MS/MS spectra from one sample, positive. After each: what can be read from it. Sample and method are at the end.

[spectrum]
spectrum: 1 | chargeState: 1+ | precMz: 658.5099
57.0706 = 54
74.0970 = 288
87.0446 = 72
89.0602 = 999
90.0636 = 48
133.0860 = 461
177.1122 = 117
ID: Ion formula C33H72NO11+; adduct and structure open. RT = 9.7 min.
Peak assignments: 57.0706: C4H9+ | 87.0446: C4H7O2+ | 89.0602: C4H9O2+ | 177.1122: C8H17O4+

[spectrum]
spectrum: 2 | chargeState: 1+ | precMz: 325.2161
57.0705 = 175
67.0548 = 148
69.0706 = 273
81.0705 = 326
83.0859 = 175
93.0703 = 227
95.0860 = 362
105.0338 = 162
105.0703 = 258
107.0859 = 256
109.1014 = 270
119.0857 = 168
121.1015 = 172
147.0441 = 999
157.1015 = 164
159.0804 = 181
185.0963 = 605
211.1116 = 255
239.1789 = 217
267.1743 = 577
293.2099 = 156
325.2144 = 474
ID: Ion formula C22H29O2+; adduct and structure open. RT = 9.6 min.
Peak assignments: 57.0705: C4H9+ | 67.0548: C5H7+ | 69.0706: C5H9+ | 81.0705: C6H9+ | 83.0859: C6H11+ | 93.0703: C7H9+ | 95.0860: C7H11+ | 105.0338: C7H5O+ | 105.0703: C8H9+ | 107.0859: C8H11+ | 109.1014: C8H13+ | 119.0857: C9H11+ | 147.0441: C9H7O2+ | 157.1015: C12H13+ | 159.0804: C11H11O+ | 185.0963: C13H13O+ | 211.1116: C15H15O+ | 239.1789: C18H23+ | 267.1743: C19H23O+ | 325.2144: C22H29O2+ precursor

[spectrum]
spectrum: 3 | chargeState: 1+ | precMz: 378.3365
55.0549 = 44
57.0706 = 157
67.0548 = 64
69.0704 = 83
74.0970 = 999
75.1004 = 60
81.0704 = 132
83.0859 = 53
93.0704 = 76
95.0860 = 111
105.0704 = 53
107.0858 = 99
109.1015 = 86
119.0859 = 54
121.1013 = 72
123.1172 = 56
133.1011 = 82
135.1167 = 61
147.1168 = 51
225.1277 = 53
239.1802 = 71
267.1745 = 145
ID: Ion formula C24H44NO2+; adduct and structure open. RT = 9.6 min.
Peak assignments: 55.0549: C4H7+ | 57.0706: C4H9+ | 67.0548: C5H7+ | 69.0704: C5H9+ | 81.0704: C6H9+ | 83.0859: C6H11+ | 93.0704: C7H9+ | 95.0860: C7H11+ | 105.0704: C8H9+ | 107.0858: C8H11+ | 109.1015: C8H13+ | 119.0859: C9H11+ | 123.1172: C9H15+ | 135.1167: C10H15+

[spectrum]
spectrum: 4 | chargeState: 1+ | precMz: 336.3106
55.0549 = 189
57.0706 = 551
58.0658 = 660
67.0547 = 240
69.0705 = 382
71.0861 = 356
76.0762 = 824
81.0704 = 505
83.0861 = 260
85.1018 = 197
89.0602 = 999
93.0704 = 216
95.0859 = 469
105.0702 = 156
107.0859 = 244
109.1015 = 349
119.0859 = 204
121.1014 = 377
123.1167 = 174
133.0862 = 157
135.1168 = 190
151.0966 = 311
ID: Ion formula C18H42NO4+; adduct and structure open. RT = 9.7 min.
Peak assignments: 55.0549: C4H7+ | 57.0706: C4H9+ | 67.0547: C5H7+ | 69.0705: C5H9+ | 71.0861: C5H11+ | 81.0704: C6H9+ | 83.0861: C6H11+ | 85.1018: C6H13+ | 93.0704: C7H9+ | 95.0859: C7H11+ | 105.0702: C8H9+ | 107.0859: C8H11+ | 109.1015: C8H13+ | 119.0859: C9H11+ | 123.1167: C9H15+ | 135.1168: C10H15+ | 151.0966: C6H15O4+

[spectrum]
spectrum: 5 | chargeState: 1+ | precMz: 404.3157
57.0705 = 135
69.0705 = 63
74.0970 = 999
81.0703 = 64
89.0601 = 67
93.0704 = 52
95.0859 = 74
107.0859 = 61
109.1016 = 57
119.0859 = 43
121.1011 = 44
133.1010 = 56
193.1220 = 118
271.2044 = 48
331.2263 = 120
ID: Ion formula C25H42NO3+; adduct and structure open. RT = 9.7 min.
Peak assignments: 57.0705: C4H9+ | 69.0705: C5H9+ | 81.0703: C6H9+ | 93.0704: C7H9+ | 95.0859: C7H11+ | 107.0859: C8H11+ | 109.1016: C8H13+ | 119.0859: C9H11+ | 193.1220: C12H17O2+ | 331.2263: C21H31O3+

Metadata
Source given for the study: environmental samples
Instrument: Q Exactive HF
Preparation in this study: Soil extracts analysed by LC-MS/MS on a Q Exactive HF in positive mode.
Run details: method: positive mode LC-MS/MS, Q Exactive HF; material: forest soil; setting: forest
Project: Tuebingen Forest Soil Meta-Metabolome
Accession: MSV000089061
